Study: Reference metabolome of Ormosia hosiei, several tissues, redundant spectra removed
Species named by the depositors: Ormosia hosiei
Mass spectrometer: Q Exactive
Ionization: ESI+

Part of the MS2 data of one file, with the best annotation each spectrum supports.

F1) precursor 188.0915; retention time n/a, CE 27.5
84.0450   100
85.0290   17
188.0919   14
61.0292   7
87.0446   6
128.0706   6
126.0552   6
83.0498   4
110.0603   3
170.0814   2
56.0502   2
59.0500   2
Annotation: Ion formula C8H14NO4+; adduct and structure open.
Annotated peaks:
- 61.0292: C2H5O2+
- 83.0498: C5H7O+
- 84.0450: C4H6NO+
- 85.0290: C4H5O2+
- 87.0446: C4H7O2+
- 126.0552: C6H8NO2+ (C2H6O2 lost)
- 128.0706: C6H10NO2+ (C2H4O2 lost)
- 188.0919: precursor

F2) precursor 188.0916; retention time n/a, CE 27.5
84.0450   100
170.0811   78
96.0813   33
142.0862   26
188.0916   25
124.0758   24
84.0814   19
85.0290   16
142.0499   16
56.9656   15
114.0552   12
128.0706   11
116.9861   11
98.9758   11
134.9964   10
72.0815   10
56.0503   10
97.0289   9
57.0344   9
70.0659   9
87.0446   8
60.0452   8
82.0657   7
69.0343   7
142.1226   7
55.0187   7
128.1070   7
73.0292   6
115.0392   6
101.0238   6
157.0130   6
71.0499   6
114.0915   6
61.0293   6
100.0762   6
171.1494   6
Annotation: Ion C8H14NO4+, likely [M+H]+ of C8H13NO4; structure open.
Annotated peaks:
- 55.0187: C3H3O+
- 56.0503: C3H6N+
- 57.0344: C3H5O+
- 60.0452: C2H6NO+
- 61.0293: C2H5O2+
- 69.0343: C4H5O+
- 70.0659: C4H8N+
- 71.0499: C4H7O+
- 72.0815: C4H10N+
- 73.0292: C3H5O2+
- 82.0657: C5H8N+
- 84.0450: C4H6NO+
- 84.0814: C5H10N+
- 85.0290: C4H5O2+
- 87.0446: C4H7O2+
- 96.0813: C6H10N+ (C2H4O4 lost)
- 97.0289: C5H5O2+ (C3H9NO2 lost)
- 100.0762: C5H10NO+ (C3H4O3 lost)
- 101.0238: C4H5O3+ (C4H9NO lost)
- 114.0552: C5H8NO2+ (C3H6O2 lost)
- 114.0915: C6H12NO+ (C2H2O3 lost)
- 115.0392: C5H7O3+ (C3H7NO lost)
- 124.0758: C7H10NO+ (CH2O2 + H2O lost)
- 128.0706: C6H10NO2+ (C2H4O2 lost)
- 142.0499: C6H8NO3+ (C2H6O lost)
- 142.0862: C7H12NO2+ (CH2O2 lost)
- 170.0811: C8H12NO3+ (H2O lost)
- 188.0916: precursor

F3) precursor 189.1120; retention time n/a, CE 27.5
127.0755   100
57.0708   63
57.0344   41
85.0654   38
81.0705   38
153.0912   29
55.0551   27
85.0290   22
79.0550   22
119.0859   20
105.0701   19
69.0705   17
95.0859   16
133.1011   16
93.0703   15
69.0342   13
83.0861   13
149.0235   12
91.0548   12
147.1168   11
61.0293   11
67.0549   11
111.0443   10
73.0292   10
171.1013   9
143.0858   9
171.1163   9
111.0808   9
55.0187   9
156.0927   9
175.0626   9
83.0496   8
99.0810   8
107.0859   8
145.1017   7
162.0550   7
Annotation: Ion formula C9H17O4+; adduct and structure open.
Annotated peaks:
- 55.0187: C3H3O+
- 55.0551: C4H7+
- 57.0344: C3H5O+
- 57.0708: C4H9+
- 61.0293: C2H5O2+
- 67.0549: C5H7+
- 69.0342: C4H5O+
- 69.0705: C5H9+
- 73.0292: C3H5O2+
- 79.0550: C6H7+
- 81.0705: C6H9+
- 83.0496: C5H7O+
- 83.0861: C6H11+
- 85.0290: C4H5O2+
- 85.0654: C5H9O+
- 91.0548: C7H7+ (C2H10O4 lost)
- 93.0703: C7H9+ (C2H8O4 lost)
- 95.0859: C7H11+ (C2H6O4 lost)
- 99.0810: C6H11O+ (C3H6O3 lost)
- 105.0701: C8H9+ (CH8O4 lost)
- 107.0859: C8H11+ (CH6O4 lost)
- 111.0443: C6H7O2+ (C3H10O2 lost)
- 111.0808: C7H11O+ (C2H6O3 lost)
- 127.0755: C7H11O2+ (C2H6O2 lost)
- 153.0912: C9H13O2+ (2 H2O lost)
- 171.1013: C9H15O3+ (H2O lost)

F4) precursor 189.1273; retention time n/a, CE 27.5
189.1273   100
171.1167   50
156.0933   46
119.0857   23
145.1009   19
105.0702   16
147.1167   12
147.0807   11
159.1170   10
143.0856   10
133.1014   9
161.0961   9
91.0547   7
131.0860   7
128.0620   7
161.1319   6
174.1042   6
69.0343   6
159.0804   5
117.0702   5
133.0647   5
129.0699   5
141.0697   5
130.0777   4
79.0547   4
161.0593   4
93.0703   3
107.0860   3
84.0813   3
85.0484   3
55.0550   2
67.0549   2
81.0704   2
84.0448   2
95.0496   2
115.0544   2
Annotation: Ion formula C13H17O+; adduct and structure open.
Annotated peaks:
- 55.0550: C4H7+
- 67.0549: C5H7+
- 69.0343: C4H5O+
- 79.0547: C6H7+
- 81.0704: C6H9+
- 91.0547: C7H7+ (C6H10O lost)
- 93.0703: C7H9+ (C6H8O lost)
- 95.0496: C6H7O+ (C7H10 lost)
- 105.0702: C8H9+ (C5H8O lost)
- 107.0860: C8H11+ (C5H6O lost)
- 115.0544: C9H7+ (C4H10O lost)
- 117.0702: C9H9+ (C4H8O lost)
- 119.0857: C9H11+ (C4H6O lost)
- 128.0620: C10H8+•
- 129.0699: C10H9+ (C3H8O lost)
- 131.0860: C10H11+ (C3H6O lost)
- 133.0647: C9H9O+ (C4H8 lost)
- 133.1014: C10H13+ (C3H4O lost)
- 141.0697: C11H9+ (C2H8O lost)
- 143.0856: C11H11+ (C2H6O lost)
- 145.1009: C11H13+ (C2H4O lost)
- 147.0807: C10H11O+ (C3H6 lost)
- 147.1167: C11H15+ (C2H2O lost)
- 156.0933: C12H12+•
- 159.0804: C11H11O+ (C2H6 lost)
- 159.1170: C12H15+ (CH2O lost)
- 161.0961: C11H13O+ (C2H4 lost)
- 161.1319: C12H17+ (CO lost)
- 171.1167: C13H15+ (H2O lost)
- 174.1042: C12H14O+•
- 189.1273: precursor

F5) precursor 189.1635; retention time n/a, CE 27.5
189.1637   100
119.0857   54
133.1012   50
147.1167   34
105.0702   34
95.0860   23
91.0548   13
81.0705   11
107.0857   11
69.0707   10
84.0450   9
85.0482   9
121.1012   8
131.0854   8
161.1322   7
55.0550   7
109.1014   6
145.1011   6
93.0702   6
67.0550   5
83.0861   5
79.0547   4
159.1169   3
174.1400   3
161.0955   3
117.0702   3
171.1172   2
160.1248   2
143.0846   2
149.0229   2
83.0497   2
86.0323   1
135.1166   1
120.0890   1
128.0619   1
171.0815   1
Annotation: Ion formula C14H21+; adduct and structure open.
Annotated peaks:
- 55.0550: C4H7+
- 67.0550: C5H7+
- 69.0707: C5H9+
- 79.0547: C6H7+
- 81.0705: C6H9+
- 83.0861: C6H11+
- 91.0548: C7H7+ (C7H14 lost)
- 93.0702: C7H9+ (C7H12 lost)
- 95.0860: C7H11+ (C7H10 lost)
- 105.0702: C8H9+ (C6H12 lost)
- 107.0857: C8H11+ (C6H10 lost)
- 109.1014: C8H13+ (C6H8 lost)
- 117.0702: C9H9+ (C5H12 lost)
- 119.0857: C9H11+ (C5H10 lost)
- 121.1012: C9H13+ (C5H8 lost)
- 131.0854: C10H11+ (C4H10 lost)
- 133.1012: C10H13+ (C4H8 lost)
- 145.1011: C11H13+ (C3H8 lost)
- 147.1167: C11H15+ (C3H6 lost)
- 159.1169: C12H15+ (C2H6 lost)
- 161.1322: C12H17+ (C2H4 lost)
- 189.1637: precursor

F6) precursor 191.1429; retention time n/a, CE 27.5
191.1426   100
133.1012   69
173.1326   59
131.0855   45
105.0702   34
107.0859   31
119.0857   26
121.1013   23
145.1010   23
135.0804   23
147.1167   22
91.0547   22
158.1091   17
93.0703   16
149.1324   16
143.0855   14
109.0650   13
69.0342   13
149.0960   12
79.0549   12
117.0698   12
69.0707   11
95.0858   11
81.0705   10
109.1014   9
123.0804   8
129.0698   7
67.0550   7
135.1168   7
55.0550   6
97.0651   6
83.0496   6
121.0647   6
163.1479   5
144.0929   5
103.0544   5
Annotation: Ion formula C13H19O+; adduct and structure open.
Annotated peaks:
- 55.0550: C4H7+
- 67.0550: C5H7+
- 69.0342: C4H5O+
- 69.0707: C5H9+
- 79.0549: C6H7+
- 81.0705: C6H9+
- 83.0496: C5H7O+
- 91.0547: C7H7+
- 93.0703: C7H9+ (C6H10O lost)
- 95.0858: C7H11+ (C6H8O lost)
- 97.0651: C6H9O+ (C7H10 lost)
- 103.0544: C8H7+ (C5H12O lost)
- 105.0702: C8H9+ (C5H10O lost)
- 107.0859: C8H11+ (C5H8O lost)
- 109.0650: C7H9O+ (C6H10 lost)
- 109.1014: C8H13+ (C5H6O lost)
- 117.0698: C9H9+ (C4H10O lost)
- 119.0857: C9H11+ (C4H8O lost)
- 121.0647: C8H9O+ (C5H10 lost)
- 121.1013: C9H13+ (C4H6O lost)
- 123.0804: C8H11O+ (C5H8 lost)
- 129.0698: C10H9+ (C3H10O lost)
- 131.0855: C10H11+ (C3H8O lost)
- 133.1012: C10H13+ (C3H6O lost)
- 135.0804: C9H11O+ (C4H8 lost)
- 135.1168: C10H15+ (C3H4O lost)
- 143.0855: C11H11+ (C2H8O lost)
- 145.1010: C11H13+ (C2H6O lost)
- 147.1167: C11H15+ (C2H4O lost)
- 149.0960: C10H13O+ (C3H6 lost)
- 149.1324: C11H17+ (C2H2O lost)
- 158.1091: C12H14+•
- 163.1479: C12H19+ (CO lost)
- 173.1326: C13H17+ (H2O lost)
- 191.1426: precursor
Chance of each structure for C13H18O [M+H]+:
- 4-(2,6,6-trimethylcyclohex-2-en-1-ylidene)but-3-en-2-one, CC(=O)C=C=C1C(C)=CCCC1(C)C (25%)
- 4-(6,6-dimethyl-2-bicyclo[3.1.1]hept-2-enyl)but-3-en-2-one, CC(=O)C=CC1=CCC2CC1C2(C)C (7%)
- 6,10-dimethylundeca-3,5,7,9-tetraen-2-one, CC(=O)C=CC=C(C)C=CC=C(C)C (4%)
- CC(=O)C=CC1=C(C)CC2C1C2(C)C (4%)
- not listed (60%)

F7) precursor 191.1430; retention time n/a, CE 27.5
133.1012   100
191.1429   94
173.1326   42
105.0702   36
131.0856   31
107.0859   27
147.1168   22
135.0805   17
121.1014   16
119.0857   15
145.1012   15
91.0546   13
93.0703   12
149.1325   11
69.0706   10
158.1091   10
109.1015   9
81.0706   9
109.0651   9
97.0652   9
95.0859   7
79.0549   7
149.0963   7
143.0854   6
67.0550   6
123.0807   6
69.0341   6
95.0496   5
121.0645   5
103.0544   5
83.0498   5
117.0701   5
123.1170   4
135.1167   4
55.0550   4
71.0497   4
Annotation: Ion formula C13H19O+; adduct and structure open.
Annotated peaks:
- 67.0550: C5H7+
- 69.0341: C4H5O+
- 69.0706: C5H9+
- 79.0549: C6H7+
- 81.0706: C6H9+
- 83.0498: C5H7O+
- 91.0546: C7H7+
- 93.0703: C7H9+ (C6H10O lost)
- 95.0496: C6H7O+ (C7H12 lost)
- 95.0859: C7H11+ (C6H8O lost)
- 97.0652: C6H9O+ (C7H10 lost)
- 103.0544: C8H7+ (C5H12O lost)
- 105.0702: C8H9+ (C5H10O lost)
- 107.0859: C8H11+ (C5H8O lost)
- 109.0651: C7H9O+ (C6H10 lost)
- 109.1015: C8H13+ (C5H6O lost)
- 117.0701: C9H9+ (C4H10O lost)
- 119.0857: C9H11+ (C4H8O lost)
- 121.0645: C8H9O+ (C5H10 lost)
- 121.1014: C9H13+ (C4H6O lost)
- 123.0807: C8H11O+ (C5H8 lost)
- 123.1170: C9H15+ (C4H4O lost)
- 131.0856: C10H11+ (C3H8O lost)
- 133.1012: C10H13+ (C3H6O lost)
- 135.0805: C9H11O+ (C4H8 lost)
- 143.0854: C11H11+ (C2H8O lost)
- 145.1012: C11H13+ (C2H6O lost)
- 147.1168: C11H15+ (C2H4O lost)
- 149.0963: C10H13O+ (C3H6 lost)
- 149.1325: C11H17+ (C2H2O lost)
- 173.1326: C13H17+ (H2O lost)
- 191.1429: precursor

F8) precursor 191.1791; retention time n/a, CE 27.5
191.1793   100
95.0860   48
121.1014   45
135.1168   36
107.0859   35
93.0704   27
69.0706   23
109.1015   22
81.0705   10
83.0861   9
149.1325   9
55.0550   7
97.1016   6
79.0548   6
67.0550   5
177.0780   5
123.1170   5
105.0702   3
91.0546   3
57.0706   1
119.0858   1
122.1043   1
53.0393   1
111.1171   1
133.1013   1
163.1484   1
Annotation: Ion formula C14H23+; adduct and structure open.
Annotated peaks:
- 55.0550: C4H7+
- 67.0550: C5H7+
- 69.0706: C5H9+
- 79.0548: C6H7+
- 81.0705: C6H9+
- 83.0861: C6H11+
- 91.0546: C7H7+
- 93.0704: C7H9+ (C7H14 lost)
- 95.0860: C7H11+ (C7H12 lost)
- 97.1016: C7H13+ (C7H10 lost)
- 105.0702: C8H9+ (C6H14 lost)
- 107.0859: C8H11+ (C6H12 lost)
- 109.1015: C8H13+ (C6H10 lost)
- 121.1014: C9H13+ (C5H10 lost)
- 123.1170: C9H15+ (C5H8 lost)
- 135.1168: C10H15+ (C4H8 lost)
- 149.1325: C11H17+ (C3H6 lost)
- 191.1793: precursor

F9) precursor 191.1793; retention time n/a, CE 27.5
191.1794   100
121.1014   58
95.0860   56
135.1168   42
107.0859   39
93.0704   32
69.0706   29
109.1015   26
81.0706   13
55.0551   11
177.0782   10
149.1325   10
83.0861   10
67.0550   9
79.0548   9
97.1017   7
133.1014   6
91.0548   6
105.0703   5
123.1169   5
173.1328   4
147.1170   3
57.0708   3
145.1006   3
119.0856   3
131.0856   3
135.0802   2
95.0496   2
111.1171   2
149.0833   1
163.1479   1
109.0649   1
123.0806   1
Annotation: Ion formula C14H23+; adduct and structure open.
Annotated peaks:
- 55.0551: C4H7+
- 57.0708: C4H9+
- 67.0550: C5H7+
- 69.0706: C5H9+
- 79.0548: C6H7+
- 81.0706: C6H9+
- 83.0861: C6H11+
- 91.0548: C7H7+
- 93.0704: C7H9+ (C7H14 lost)
- 95.0860: C7H11+ (C7H12 lost)
- 97.1017: C7H13+ (C7H10 lost)
- 105.0703: C8H9+ (C6H14 lost)
- 107.0859: C8H11+ (C6H12 lost)
- 109.1015: C8H13+ (C6H10 lost)
- 119.0856: C9H11+ (C5H12 lost)
- 121.1014: C9H13+ (C5H10 lost)
- 123.1169: C9H15+ (C5H8 lost)
- 133.1014: C10H13+ (C4H10 lost)
- 135.1168: C10H15+ (C4H8 lost)
- 147.1170: C11H15+ (C3H8 lost)
- 149.1325: C11H17+ (C3H6 lost)
- 191.1794: precursor

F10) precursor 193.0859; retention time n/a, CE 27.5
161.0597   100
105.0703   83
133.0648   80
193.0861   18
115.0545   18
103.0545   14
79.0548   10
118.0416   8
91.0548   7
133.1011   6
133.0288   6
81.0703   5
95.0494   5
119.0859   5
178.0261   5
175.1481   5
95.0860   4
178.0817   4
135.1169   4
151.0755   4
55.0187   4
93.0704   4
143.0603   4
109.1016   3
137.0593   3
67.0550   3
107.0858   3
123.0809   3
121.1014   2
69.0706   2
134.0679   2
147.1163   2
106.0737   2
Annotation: Ion formula C11H13O3+; adduct and structure open.
Annotated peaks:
- 55.0187: C3H3O+
- 79.0548: C6H7+
- 81.0703: C6H9+
- 91.0548: C7H7+
- 93.0704: C7H9+
- 95.0494: C6H7O+ (C5H6O2 lost)
- 95.0860: C7H11+ (C4H2O3 lost)
- 103.0545: C8H7+ (C3H6O3 lost)
- 105.0703: C8H9+ (C3H4O3 lost)
- 115.0545: C9H7+ (C2H6O3 lost)
- 119.0859: C9H11+ (C2H2O3 lost)
- 133.0288: C8H5O2+ (C3H8O lost)
- 133.0648: C9H9O+ (C2H4O2 lost)
- 151.0755: C9H11O2+ (C2H2O lost)
- 161.0597: C10H9O2+ (CH4O lost)
- 193.0861: precursor

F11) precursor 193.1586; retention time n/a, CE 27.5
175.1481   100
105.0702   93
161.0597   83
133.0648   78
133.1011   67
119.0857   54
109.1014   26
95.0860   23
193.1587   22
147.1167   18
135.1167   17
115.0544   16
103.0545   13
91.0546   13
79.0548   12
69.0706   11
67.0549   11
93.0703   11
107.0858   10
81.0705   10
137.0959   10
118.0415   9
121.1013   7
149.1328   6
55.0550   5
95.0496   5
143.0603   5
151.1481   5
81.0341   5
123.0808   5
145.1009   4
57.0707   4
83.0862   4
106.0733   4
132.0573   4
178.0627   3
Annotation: Ion formula C13H21O+; adduct and structure open.
Annotated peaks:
- 55.0550: C4H7+
- 57.0707: C4H9+
- 67.0549: C5H7+
- 69.0706: C5H9+
- 79.0548: C6H7+
- 81.0341: C5H5O+
- 81.0705: C6H9+
- 91.0546: C7H7+
- 93.0703: C7H9+
- 95.0496: C6H7O+ (C7H14 lost)
- 95.0860: C7H11+ (C6H10O lost)
- 103.0545: C8H7+ (C5H14O lost)
- 105.0702: C8H9+ (C5H12O lost)
- 107.0858: C8H11+ (C5H10O lost)
- 109.1014: C8H13+ (C5H8O lost)
- 119.0857: C9H11+ (C4H10O lost)
- 121.1013: C9H13+ (C4H8O lost)
- 123.0808: C8H11O+ (C5H10 lost)
- 133.1011: C10H13+ (C3H8O lost)
- 135.1167: C10H15+ (C3H6O lost)
- 137.0959: C9H13O+ (C4H8 lost)
- 145.1009: C11H13+ (C2H8O lost)
- 147.1167: C11H15+ (C2H6O lost)
- 149.1328: C11H17+ (C2H4O lost)
- 151.1481: C11H19+ (C2H2O lost)
- 175.1481: C13H19+ (H2O lost)
- 193.1587: precursor

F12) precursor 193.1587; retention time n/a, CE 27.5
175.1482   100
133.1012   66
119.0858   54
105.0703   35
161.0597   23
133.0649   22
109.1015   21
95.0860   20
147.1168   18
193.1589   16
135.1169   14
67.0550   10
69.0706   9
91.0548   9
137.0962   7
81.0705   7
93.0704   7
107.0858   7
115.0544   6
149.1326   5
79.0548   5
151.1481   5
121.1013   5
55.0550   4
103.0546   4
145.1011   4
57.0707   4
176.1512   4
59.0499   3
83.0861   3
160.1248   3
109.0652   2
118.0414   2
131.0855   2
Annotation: Ion formula C13H21O+; adduct and structure open.
Annotated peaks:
- 55.0550: C4H7+
- 67.0550: C5H7+
- 69.0706: C5H9+
- 79.0548: C6H7+
- 81.0705: C6H9+
- 91.0548: C7H7+
- 93.0704: C7H9+
- 95.0860: C7H11+ (C6H10O lost)
- 105.0703: C8H9+ (C5H12O lost)
- 107.0858: C8H11+ (C5H10O lost)
- 109.1015: C8H13+ (C5H8O lost)
- 119.0858: C9H11+ (C4H10O lost)
- 121.1013: C9H13+ (C4H8O lost)
- 133.1012: C10H13+ (C3H8O lost)
- 135.1169: C10H15+ (C3H6O lost)
- 137.0962: C9H13O+ (C4H8 lost)
- 147.1168: C11H15+ (C2H6O lost)
- 149.1326: C11H17+ (C2H4O lost)
- 151.1481: C11H19+ (C2H2O lost)
- 175.1482: C13H19+ (H2O lost)
- 193.1589: precursor

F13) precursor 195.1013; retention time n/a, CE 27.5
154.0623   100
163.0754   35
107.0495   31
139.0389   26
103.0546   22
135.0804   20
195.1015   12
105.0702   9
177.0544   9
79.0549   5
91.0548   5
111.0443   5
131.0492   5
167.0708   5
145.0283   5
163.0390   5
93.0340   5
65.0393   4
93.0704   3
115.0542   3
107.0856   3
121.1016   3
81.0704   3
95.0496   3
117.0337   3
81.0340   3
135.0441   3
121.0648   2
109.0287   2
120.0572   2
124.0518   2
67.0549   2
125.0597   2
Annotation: Ion C11H15O3+, likely [M+H]+ of C11H14O3; structure open.
Annotated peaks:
- 65.0393: C5H5+
- 79.0549: C6H7+
- 91.0548: C7H7+
- 93.0340: C6H5O+
- 103.0546: C8H7+ (C3H8O3 lost)
- 105.0702: C8H9+ (C3H6O3 lost)
- 107.0495: C7H7O+ (C4H8O2 lost)
- 111.0443: C6H7O2+ (C5H8O lost)
- 131.0492: C9H7O+ (C2H8O2 lost)
- 135.0804: C9H11O+ (C2H4O2 lost)
- 139.0389: C7H7O3+ (C4H8 lost)
- 154.0623: C8H10O3+•
- 163.0754: C10H11O2+ (CH4O lost)
- 167.0708: C9H11O3+ (C2H4 lost)
- 195.1015: precursor
Chance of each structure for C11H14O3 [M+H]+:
- Methoxyeugenol, C=CCc1cc(OC)c(O)c(OC)c1 (49%)
- not listed (51%)

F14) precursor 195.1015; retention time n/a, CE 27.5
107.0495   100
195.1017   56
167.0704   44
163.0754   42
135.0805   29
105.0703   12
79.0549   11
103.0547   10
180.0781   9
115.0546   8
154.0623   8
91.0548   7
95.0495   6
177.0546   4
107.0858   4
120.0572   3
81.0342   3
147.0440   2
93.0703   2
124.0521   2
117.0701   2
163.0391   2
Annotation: Ion formula C11H15O3+; adduct and structure open.
Annotated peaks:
- 79.0549: C6H7+
- 91.0548: C7H7+
- 95.0495: C6H7O+
- 103.0547: C8H7+ (C3H8O3 lost)
- 105.0703: C8H9+ (C3H6O3 lost)
- 107.0495: C7H7O+ (C4H8O2 lost)
- 115.0546: C9H7+ (C2H8O3 lost)
- 135.0805: C9H11O+ (C2H4O2 lost)
- 163.0754: C10H11O2+ (CH4O lost)
- 167.0704: C9H11O3+ (C2H4 lost)
- 195.1017: precursor
Chance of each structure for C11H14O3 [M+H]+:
- 2,6-Dimethoxy-4-(1-propenyl)phenol, CC=Cc1cc(OC)c(O)c(OC)c1 (16%)
- not listed (84%)

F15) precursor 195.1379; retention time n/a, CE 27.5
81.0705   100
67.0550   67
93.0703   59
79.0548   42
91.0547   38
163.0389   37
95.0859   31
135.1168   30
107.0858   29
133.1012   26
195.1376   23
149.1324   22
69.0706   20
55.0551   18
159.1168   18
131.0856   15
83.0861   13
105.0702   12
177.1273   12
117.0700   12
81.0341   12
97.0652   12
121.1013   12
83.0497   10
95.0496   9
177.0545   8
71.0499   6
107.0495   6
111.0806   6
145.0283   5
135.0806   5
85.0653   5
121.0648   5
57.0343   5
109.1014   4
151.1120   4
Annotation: Ion formula C12H19O2+; adduct and structure open.
Annotated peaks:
- 55.0551: C4H7+
- 57.0343: C3H5O+
- 67.0550: C5H7+
- 69.0706: C5H9+
- 71.0499: C4H7O+
- 79.0548: C6H7+
- 81.0341: C5H5O+
- 81.0705: C6H9+
- 83.0497: C5H7O+
- 83.0861: C6H11+
- 85.0653: C5H9O+
- 91.0547: C7H7+
- 93.0703: C7H9+
- 95.0496: C6H7O+
- 95.0859: C7H11+
- 97.0652: C6H9O+ (C6H10O lost)
- 105.0702: C8H9+ (C4H10O2 lost)
- 107.0495: C7H7O+ (C5H12O lost)
- 107.0858: C8H11+ (C4H8O2 lost)
- 109.1014: C8H13+ (C4H6O2 lost)
- 111.0806: C7H11O+ (C5H8O lost)
- 117.0700: C9H9+ (C3H10O2 lost)
- 121.0648: C8H9O+ (C4H10O lost)
- 121.1013: C9H13+ (C3H6O2 lost)
- 131.0856: C10H11+ (C2H8O2 lost)
- 133.1012: C10H13+ (C2H6O2 lost)
- 135.0806: C9H11O+ (C3H8O lost)
- 135.1168: C10H15+ (C2H4O2 lost)
- 149.1324: C11H17+ (CH2O2 lost)
- 159.1168: C12H15+ (2 H2O lost)
- 177.1273: C12H17O+ (H2O lost)
- 195.1376: precursor

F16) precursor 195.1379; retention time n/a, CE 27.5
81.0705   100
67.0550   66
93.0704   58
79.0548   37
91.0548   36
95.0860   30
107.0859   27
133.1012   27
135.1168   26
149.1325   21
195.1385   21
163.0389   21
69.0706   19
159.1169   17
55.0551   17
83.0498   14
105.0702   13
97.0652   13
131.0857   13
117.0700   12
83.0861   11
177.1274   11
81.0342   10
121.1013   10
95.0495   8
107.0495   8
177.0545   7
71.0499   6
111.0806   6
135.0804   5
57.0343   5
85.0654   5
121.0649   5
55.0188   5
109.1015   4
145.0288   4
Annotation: Ion formula C12H19O2+; adduct and structure open.
Annotated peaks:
- 55.0188: C3H3O+
- 55.0551: C4H7+
- 57.0343: C3H5O+
- 67.0550: C5H7+
- 69.0706: C5H9+
- 71.0499: C4H7O+
- 79.0548: C6H7+
- 81.0342: C5H5O+
- 81.0705: C6H9+
- 83.0498: C5H7O+
- 83.0861: C6H11+
- 85.0654: C5H9O+
- 91.0548: C7H7+
- 93.0704: C7H9+
- 95.0495: C6H7O+
- 95.0860: C7H11+
- 97.0652: C6H9O+ (C6H10O lost)
- 105.0702: C8H9+ (C4H10O2 lost)
- 107.0495: C7H7O+ (C5H12O lost)
- 107.0859: C8H11+ (C4H8O2 lost)
- 109.1015: C8H13+ (C4H6O2 lost)
- 111.0806: C7H11O+ (C5H8O lost)
- 117.0700: C9H9+ (C3H10O2 lost)
- 121.0649: C8H9O+ (C4H10O lost)
- 121.1013: C9H13+ (C3H6O2 lost)
- 131.0857: C10H11+ (C2H8O2 lost)
- 133.1012: C10H13+ (C2H6O2 lost)
- 135.0804: C9H11O+ (C3H8O lost)
- 135.1168: C10H15+ (C2H4O2 lost)
- 149.1325: C11H17+ (CH2O2 lost)
- 159.1169: C12H15+ (2 H2O lost)
- 177.1274: C12H17O+ (H2O lost)
- 195.1385: precursor

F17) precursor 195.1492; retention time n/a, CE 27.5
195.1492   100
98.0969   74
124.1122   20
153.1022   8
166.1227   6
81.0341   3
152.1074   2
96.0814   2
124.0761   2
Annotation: Ion formula C11H19N2O+; adduct and structure open.
Annotated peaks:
- 98.0969: C6H12N+ (C5H7NO lost)
- 124.1122: C8H14N+ (C3H5NO lost)
- 153.1022: C8H13N2O+ (C3H6 lost)
- 166.1227: C10H16NO+ (CH3N lost)
- 195.1492: precursor

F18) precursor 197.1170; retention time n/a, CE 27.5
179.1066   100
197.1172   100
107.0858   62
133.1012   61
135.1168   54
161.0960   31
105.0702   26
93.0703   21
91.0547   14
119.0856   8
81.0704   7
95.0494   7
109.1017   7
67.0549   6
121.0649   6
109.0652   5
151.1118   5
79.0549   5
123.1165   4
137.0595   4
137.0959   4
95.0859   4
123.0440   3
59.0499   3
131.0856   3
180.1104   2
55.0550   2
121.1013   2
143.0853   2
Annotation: Neutral formula C11H16O3 ([M+H]+); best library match Loliolide, SMILES CC1(C)CC(O)CC2(C)OC(=O)C=C12.
Annotated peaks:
- 79.0549: C6H7+
- 81.0704: C6H9+
- 91.0547: C7H7+
- 93.0703: C7H9+
- 95.0494: C6H7O+
- 95.0859: C7H11+
- 105.0702: C8H9+ (C3H8O3 lost)
- 107.0858: C8H11+ (C3H6O3 lost)
- 109.0652: C7H9O+ (C4H8O2 lost)
- 109.1017: C8H13+ (C3H4O3 lost)
- 119.0856: C9H11+ (C2H6O3 lost)
- 121.0649: C8H9O+ (C3H8O2 lost)
- 123.0440: C7H7O2+ (C4H10O lost)
- 123.1165: C9H15+ (C2H2O3 lost)
- 131.0856: C10H11+ (CH6O3 lost)
- 133.1012: C10H13+ (CH2O2 + H2O lost)
- 135.1168: C10H15+ (CH2O3 lost)
- 137.0595: C8H9O2+ (C3H8O lost)
- 137.0959: C9H13O+ (C2H4O2 lost)
- 143.0853: C11H11+ (3 H2O lost)
- 151.1118: C10H15O+ (CH2O2 lost)
- 161.0960: C11H13O+ (2 H2O lost)
- 179.1066: C11H15O2+ (H2O lost)
- 197.1172: precursor
